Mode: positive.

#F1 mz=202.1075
large, over 20%: m/z 142.0863 [C7H12NO2+ loss of C2H4O2] 140.0706 [C7H10NO2+ loss of C2H6O2] 128.0707 [C6H10NO2+ loss of C3H6O2] 111.0441 [C6H7O2+ loss of C3H9NO2] 98.0601 [C5H8NO+] 84.0445 [C4H6NO+] 83.0493 [C5H7O+]
small, up to 20%: m/z 202.1066 [precursor] 184.1330 184.0969 [C9H14NO3+ loss of H2O] 170.1174 170.0813 [C8H12NO3+ loss of CH4O] 167.1070 166.0863 160.0970 [C7H14NO3+ loss of C2H2O] 152.0705 [C8H10NO2+ loss of CH6O2] 143.0703 [C7H11O3+ loss of C2H5NO] 142.0498 126.0550 [C6H8NO2+ loss of C3H8O2] 125.0598 [C7H9O2+ loss of C2H7NO2] 124.0758 [C7H10NO+ loss of C2H6O3] 114.0914 [C6H12NO+ loss of C3H4O3] 114.0547 110.0601 [C6H8NO+ loss of C3H8O3] 101.0596 100.0758 [C5H10NO+] 99.0441 [C5H7O2+] 97.0648 [C6H9O+] 86.0601 [C4H8NO+] 85.0286 82.0653 [C5H8N+] 75.0443 [C3H7O2+]
Interpretation: The ion is C9H16NO4+. Confidence 1.00. tR 1.9 min.

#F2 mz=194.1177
large, over 20%: m/z 194.1177 [precursor]
small, up to 20%: m/z 176.1434 176.1070 [C11H14NO+ loss of H2O] 176.0701 170.9729 166.0862 [C9H12NO2+ loss of C2H4] 162.0910 [C10H12NO+ loss of CH4O] 162.0682 [C10H10O2+•] 162.0549 152.0709 [C8H10NO2+ loss of C3H6] 149.0598 [C9H9O2+ loss of C2H7N] 148.1122 [C10H14N+ loss of CH2O2] 147.1169 141.9704 135.0441 [C8H7O2+ loss of C3H9N] 134.0968 [C9H12N+ loss of C2H4O2] 134.0600 [C8H8NO+ loss of C3H8O] 121.0888 [C8H11N+•] 120.0807 [C8H10N+ loss of C3H6O2] 107.0491 [C7H7O+ loss of C4H9NO] 105.0698 [C8H9+ loss of C3H7NO2] 91.0542 [C7H7+]
Interpretation: C11H16NO2+; most likely C11H15NO2 as [M+H]+. No structure assigned. Confidence 0.83. tR 2.0 min.
Ranked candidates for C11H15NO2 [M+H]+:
13% 2-phenyl-2-(propylamino)acetic acid, CCCNC(C(=O)O)c1ccccc1
7% 2-phenyl-2-(trimethylazaniumyl)acetate, C[N+](C)(C)C(C(=O)[O-])c1ccccc1
80% not listed

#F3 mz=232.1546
large, over 20%: m/z 232.1550 [precursor] 173.0811 [C8H13O4+ loss of C3H9N] 99.0442 [C5H7O2+] 85.0286 [C4H5O2+]
small, up to 20%: m/z 214.1067 170.0812 144.1020 140.0709 128.0708 126.0551 [C6H8NO2+] 111.0442 84.0446 [C4H6NO+]
Interpretation: Fragments are those of a acylcarnitine. Mass fits CAR 4:0, C11H21NO4, as [M+H]+. tR 1.8 min.

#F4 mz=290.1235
large, over 20%: m/z 161.0814 [C7H13O4+] 144.0654 [C6H10NO3+] 138.0552 [C7H8NO2+] 135.0443 [C8H7O2+] 126.0554 [C6H8NO2+] 85.0287 [C4H5O2+]
small, up to 20%: m/z 273.1250 272.1085 258.1346 244.1345 231.0867 [C10H15O6+ loss of C2H5NO] 213.0768 [C10H13O5+ loss of C2H7NO2] 196.0612 [C9H10NO4+ loss of C3H10O3] 195.0651 [C10H11O4+ loss of C2H9NO3] 186.0762 [C8H12NO4+] 183.0656 [C9H11O4+] 168.0658 [C8H10NO3+] 152.0708 [C8H10NO2+] 151.0390 143.0704 [C7H11O3+] 134.0601 129.0550 [C6H9O3+] 124.0757 [C7H10NO+] 115.0754 [C6H11O2+] 113.0599 [C6H9O2+] 111.0440 [C6H7O2+] 110.0599 [C6H8NO+] 104.0706 [C4H10NO2+] 99.0442 [C5H7O2+] 98.0601 [C5H8NO+] 96.0445 [C5H6NO+] 90.0550 [C3H8NO2+] 86.0965 [C5H12N+] 86.0602 [C4H8NO+] 84.0809 [C5H10N+] 84.0445 [C4H6NO+]
Interpretation: The ion is C12H20NO7+. Confidence 1.00. tR 1.9 min.

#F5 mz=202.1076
large, over 20%: m/z 202.1069 [precursor] 184.0970 [C9H14NO3+ loss of H2O] 170.0813 [C8H12NO3+ loss of CH4O] 166.0864 [C9H12NO2+ loss of 2 H2O] 142.0864 [C7H12NO2+ loss of C2H4O2] 140.0707 [C7H10NO2+ loss of C2H6O2] 128.0707 [C6H10NO2+ loss of C3H6O2] 126.0551 [C6H8NO2+ loss of C3H8O2] 125.0598 [C7H9O2+ loss of C2H7NO2] 124.0758 [C7H10NO+ loss of C2H6O3] 111.0442 [C6H7O2+ loss of C3H9NO2] 110.0602 [C6H8NO+ loss of C3H8O3] 98.0601 [C5H8NO+] 97.0649 [C6H9O+] 84.0446 [C4H6NO+]
small, up to 20%: m/z 160.0971 [C7H14NO3+ loss of C2H2O] 152.0707 [C8H10NO2+ loss of CH6O2] 143.0702 [C7H11O3+ loss of C2H5NO] 142.0501 [C6H8NO3+ loss of C3H8O] 115.0755 114.0917 [C6H12NO+ loss of C3H4O3] 114.0552 [C5H8NO2+ loss of C4H8O2] 113.0597 [C6H9O2+ loss of C3H7NO2] 112.0756 [C6H10NO+ loss of C3H6O3] 111.0553 107.0855 100.0757 [C5H10NO+] 99.0441 [C5H7O2+] 96.0809 [C6H10N+] 95.0492 [C6H7O+] 90.0550 86.0602 [C4H8NO+] 84.0809 83.0494 [C5H7O+] 82.0654 [C5H8N+] 75.0444 [C3H7O2+]
Interpretation: The ion is C9H16NO4+. Confidence 1.00. tR 2.2 min.

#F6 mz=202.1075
large, over 20%: m/z 142.0864 [C7H12NO2+ loss of C2H4O2] 140.0707 [C7H10NO2+ loss of C2H6O2] 126.0551 [C6H8NO2+ loss of C3H8O2] 98.0602 [C5H8NO+] 84.0446 [C4H6NO+]
small, up to 20%: m/z 202.1071 [precursor] 184.0971 [C9H14NO3+ loss of H2O] 170.0814 [C8H12NO3+ loss of CH4O] 160.0971 152.0706 [C8H10NO2+ loss of CH6O2] 143.0704 [C7H11O3+ loss of C2H5NO] 128.0707 [C6H10NO2+ loss of C3H6O2] 125.0598 [C7H9O2+ loss of C2H7NO2] 124.0759 [C7H10NO+ loss of C2H6O3] 111.0442 [C6H7O2+ loss of C3H9NO2] 110.0602 [C6H8NO+ loss of C3H8O3] 100.0758 [C5H10NO+] 99.0441 [C5H7O2+] 97.0648 86.0602 [C4H8NO+] 83.0494 [C5H7O+] 82.0654 75.0443 [C3H7O2+]
Interpretation: The ion is C9H16NO4+. Confidence 1.00. tR 1.8 min.

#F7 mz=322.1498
large, over 20%: m/z 186.0763 [C8H12NO4+] 168.0657 [C8H10NO3+] 138.0551 [C7H8NO2+] 126.0552 [C6H8NO2+]
small, up to 20%: m/z 305.1154 304.1260 290.1237 [C12H20NO7+ loss of CH4O] 272.1134 195.0659 194.0813 154.0501 152.0713 144.0656 [C6H10NO3+] 135.0441 [C8H7O2+] 124.0760 110.0601 109.0286 99.0441 98.0602 [C5H8NO+] 96.0445 [C5H6NO+] 85.0285 84.0809 84.0446 [C4H6NO+] 83.0492
Interpretation: C13H24NO8+; most likely C13H23NO8 as [M+H]+. No structure assigned. Class: Organooxygen compounds. Confidence 0.98. tR 1.9 min.
Ranked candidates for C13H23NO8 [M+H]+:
30% COC(=O)C(C)OC1C(O)C(CO)OC(OC)C1NC(C)=O
3% CC(=O)NC1C(OCCCCC(=O)O)OC(CO)C(O)C1O
67% not listed

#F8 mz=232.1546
large, over 20%: m/z 232.1544 [precursor] 173.0810 [C8H13O4+ loss of C3H9N] 140.0707 99.0441 [C5H7O2+] 98.0602 [C5H8NO+] 85.0286 [C4H5O2+]
small, up to 20%: m/z 196.0968 144.1022 138.0552 126.0551 [C6H8NO2+] 111.0441 87.0999 86.0965 84.0446
Interpretation: Lipid: CAR 4:0 (C11H21NO4, [M+H]+). Branching and the place of the chain on the backbone are not determined. tR 2.1 min.

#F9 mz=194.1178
large, over 20%: m/z 194.1178 [precursor] 148.1122 [C10H14N+ loss of CH2O2]
small, up to 20%: m/z 176.1426 176.1071 [C11H14NO+ loss of H2O] 166.0861 162.0916 149.0600 [C9H9O2+ loss of C2H7N] 135.0441 [C8H7O2+ loss of C3H9N] 133.0888 131.0493 [C9H7O+ loss of C2H9NO] 121.0889 107.0493 [C7H7O+ loss of C4H9NO] 103.0544 [C8H7+ loss of C3H9NO2] 102.0550 [C4H8NO2+ loss of C7H8] 80.0498
Interpretation: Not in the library, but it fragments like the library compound (CCNC(Cc1ccc(O)c(O)c1)C(=O)O) offset by -31.9898 = -O2. Likely C11H15NO2, observed as [M+H]+. Probably two oxygens fewer; the site is not known. The link is tentative. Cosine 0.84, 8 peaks. tR 2.2 min.

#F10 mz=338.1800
large, over 20%: m/z 306.1545 [C13H24NO7+ loss of CH4O] 146.0812 [C6H12NO3+]
small, up to 20%: m/z 321.1449 321.1087 320.1546 320.1177 293.1487 293.1130 292.1196 288.1444 [C13H22NO6+ loss of CH6O2] 256.1186 172.0973 160.0968 [C7H14NO3+] 142.0864 [C7H12NO2+] 130.0863 [C6H12NO2+] 128.0706 [C6H10NO2+] 126.0547 122.0969 116.0707 114.0914 111.0441 [C6H7O2+] 110.0600 105.0700 [C8H9+] 104.0707 101.0598 100.0757 [C5H10NO+] 99.0440 98.0600 [C5H8NO+] 88.0756 87.0442 [C4H7O2+] 86.0965 85.0286 [C4H5O2+] 84.0809 [C5H10N+] 84.0446 [C4H6NO+] 83.0492 82.0651 [C5H8N+]
Interpretation: C14H28NO8+; most likely C14H27NO8 as [M+H]+. No structure assigned. Class: Organooxygen compounds. Confidence 0.96. tR 2.1 min.

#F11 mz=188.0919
large, over 20%: m/z 170.0813 [C8H12NO3+ loss of H2O] 128.0706 [C6H10NO2+ loss of C2H4O2] 126.0550 [C6H8NO2+ loss of C2H6O2] 111.0441 [C6H7O2+ loss of C2H7NO2] 110.0601 [C6H8NO+ loss of C2H6O3] 84.0445 [C4H6NO+] 83.0493 [C5H7O+]
small, up to 20%: m/z 188.0918 [precursor] 156.1131 156.0656 [C7H10NO3+ loss of CH4O] 152.0707 [C8H10NO2+ loss of 2 H2O] 146.0814 [C6H12NO3+ loss of C2H2O] 142.0864 [C7H12NO2+ loss of CH2O2] 129.0549 [C6H9O3+ loss of C2H5NO] 124.0759 [C7H10NO+ loss of CH2O2 + H2O] 114.0914 114.0551 [C5H8NO2+ loss of C3H6O2] 112.0755 101.0598 [C5H9O2+ loss of C3H5NO2] 100.0757 [C5H10NO+ loss of C3H4O3] 99.0442 98.0601 [C5H8NO+ loss of C3H6O3] 97.0286 96.0442 88.0760 88.0395 86.0602 [C4H8NO+] 85.0287 84.0810 82.0653 [C5H8N+]
Interpretation: The ion is C8H14NO4+. Class: Organooxygen compounds. May be an in-source fragment. Confidence 1.00. tR 1.8 min.

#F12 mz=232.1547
large, over 20%: m/z 232.1552 [precursor] 173.0811 [C8H13O4+ loss of C3H9N] 99.0442 [C5H7O2+] 85.0286 [C4H5O2+]
small, up to 20%: m/z 144.1022 140.0708 126.0552 84.0446
Interpretation: acylcarnitine; CAR 4:0; C11H21NO4; [M+H]+. The spectrum gives chain length, not branching or attachment site. tR 1.9 min.

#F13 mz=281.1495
large, over 20%: m/z 281.1501 [precursor] 263.1389 [C14H19N2O3+ loss of H2O] 245.1288 [C14H17N2O2+ loss of 2 H2O]
small, up to 20%: m/z 264.1270 264.0859 263.1038 245.0890 237.1230 236.0932 235.1468 235.1074 221.1298 219.1137 203.1069 182.0818 [C9H12NO3+ loss of C5H9NO] 176.1069 175.1118 165.0773 165.0546 161.0957 147.1169 147.0807 136.0758 [C8H10NO+] 127.0392 123.0792 122.0714 110.0601 86.0966 83.0492 81.0449
Interpretation: The ion is C14H21N2O4+. Confidence 1.00. tR 2.0 min.

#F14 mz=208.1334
large, over 20%: m/z 208.1335 [precursor] 131.0493 [C9H7O+ loss of C3H11NO]
small, up to 20%: m/z 190.1222 [C12H16NO+ loss of H2O] 190.0857 184.9697 176.0721 162.0918 [C10H12NO+ loss of C2H6O] 149.0599 [C9H9O2+ loss of C3H9N] 148.0763 143.9970 131.0702 127.0389 107.0493 [C7H7O+] 103.0543 [C8H7+] 102.9704 99.0441 84.9599 79.0536 [C6H7+]
Interpretation: The ion is C12H18NO2+. Confidence 1.00. tR 2.0 min.

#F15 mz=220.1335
large, over 20%: m/z 220.1335 [precursor]
small, up to 20%: m/z 202.1231 [C13H16NO+ loss of H2O] 202.0858 188.1076 [C12H14NO+ loss of CH4O] 188.0918 184.0973 174.1274 [C12H16N+ loss of CH2O2] 174.0914 [C11H12NO+ loss of C2H6O] 170.0813 161.0630 160.1122 [C11H14N+ loss of C2H4O2] 146.0961 [C10H12N+ loss of C3H6O2] 146.0813 146.0600 [C9H8NO+ loss of C4H10O] 142.0864 [C7H12NO2+ loss of C6H6] 138.0551 [C7H8NO2+ loss of C6H10] 132.1020 [C6H14NO2+ loss of C7H4] 128.0707 [C6H10NO2+ loss of C7H8] 126.0554 [C6H8NO2+ loss of C7H10] 125.0602 [C7H9O2+ loss of C6H9N] 123.0552 116.0709 [C5H10NO2+] 114.0552 [C5H8NO2+] 111.0442 [C6H7O2+] 110.0601 [C6H8NO+] 101.0599 [C5H9O2+] 100.0759 [C5H10NO+] 99.0442 [C5H7O2+] 98.0600 [C5H8NO+] 97.0285 [C5H5O2+] 96.0445 [C5H6NO+] 88.0759 [C4H10NO+] 86.0601 [C4H8NO+] 84.0446 [C4H6NO+] 83.0493 [C5H7O+] 82.0652 [C5H8N+]
Interpretation: The ion is C13H18NO2+. Confidence 0.99. tR 2.1 min.

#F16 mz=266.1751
large, over 20%: m/z 266.1753 [precursor]
small, up to 20%: m/z 249.1225 248.1652 [C15H22NO2+ loss of H2O] 248.1293 248.0911 234.1149 221.1289 220.1338 [C13H18NO2+ loss of C2H6O] 207.1127 206.1170 [C12H16NO2+ loss of C3H8O] 204.1014 [C12H14NO2+ loss of C3H10O] 199.0596 198.1125 [C10H16NO3+ loss of C5H8] 176.1075 [C11H14NO+ loss of C4H10O2] 174.0768 164.1437 [C11H18N+] 162.0772 159.0835 157.0496 150.0781 146.0811 [C6H12NO3+] 139.0392 [C7H7O3+] 134.0793 129.0544 [C6H9O3+] 127.0390 [C6H7O3+] 115.0388 [C5H7O3+] 111.0437 [C6H7O2+] 102.0549 [C4H8NO2+] 101.0597 [C5H9O2+] 99.0441 [C5H7O2+] 95.0127 [C5H3O2+] 87.0443 [C4H7O2+] 86.0966 [C5H12N+] 85.0288 [C4H5O2+] 84.0808 [C5H10N+] 84.0445 [C4H6NO+]
Interpretation: The ion is C15H24NO3+. Confidence 0.93. tR 2.2 min.

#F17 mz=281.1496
large, over 20%: m/z 281.1505 [precursor] 263.1393 [C14H19N2O3+ loss of H2O] 245.1287 [C14H17N2O2+ loss of 2 H2O]
small, up to 20%: m/z 264.1248 264.0870 263.1036 237.1237 235.1459 235.1082 [C12H15N2O3+ loss of C2H6O] 221.1287 [C12H17N2O2+ loss of C2H4O2] 219.1494 219.1133 [C12H15N2O2+ loss of C2H6O2] 192.0656 [C10H10NO3+ loss of C4H11NO] 175.1122 175.0760 165.0773 161.0960 151.0759 150.0551 [C8H8NO2+] 146.0598 136.0759 [C8H10NO+] 127.0392 123.0793 122.0714 119.0858 [C9H11+] 111.0442 [C6H7O2+] 110.0604 107.0855 99.0442 94.0652 [C6H8N+] 93.0700 84.0809
Interpretation: The ion is C14H21N2O4+. Confidence 1.00. tR 1.9 min.

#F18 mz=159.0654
large, over 20%: m/z 159.0654 [precursor] 146.9615 128.9508 113.0598 [C6H9O2+ loss of CH2O2] 99.0442 [C5H7O2+ loss of C2H4O2] 85.0286 [C4H5O2+ loss of C3H6O2]
small, up to 20%: m/z 153.9561 141.0551 [C7H9O3+ loss of H2O] 135.9457 131.0858 127.0390 [C6H7O3+ loss of CH4O] 126.0061 125.9612 125.0027 123.9453 117.0547 [C5H9O3+ loss of C2H2O] 114.0550 112.0634 111.0553 111.0440 [C6H7O2+ loss of CH4O2] 109.0287 [C6H5O2+ loss of CH6O2] 108.9583 107.9505 105.9347 97.0285 [C5H5O2+ loss of C2H6O2] 97.0079 95.0857 95.0492 [C6H7O+ loss of CH2O2 + H2O] 90.9478 88.9686 87.0442 [C4H7O2+ loss of C3H4O2] 85.0649 [C5H9O+ loss of C2H2O3] 83.0493 [C5H7O+ loss of C2H4O3] 81.0700 [C6H9+ loss of CH2O4] 81.0338 [C5H5O+ loss of C2H6O3] 75.0443 [C3H7O2+ loss of C4H4O2]
Interpretation: The ion is C7H11O4+. May be an in-source fragment. Confidence 0.97. tR 2.0 min.

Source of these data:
Source given for the study: environmental samples
Mass spectrometer: Q Exactive
Extract: solid-phase extraction (PPL)
Setting: coral reef, Moorea
Material: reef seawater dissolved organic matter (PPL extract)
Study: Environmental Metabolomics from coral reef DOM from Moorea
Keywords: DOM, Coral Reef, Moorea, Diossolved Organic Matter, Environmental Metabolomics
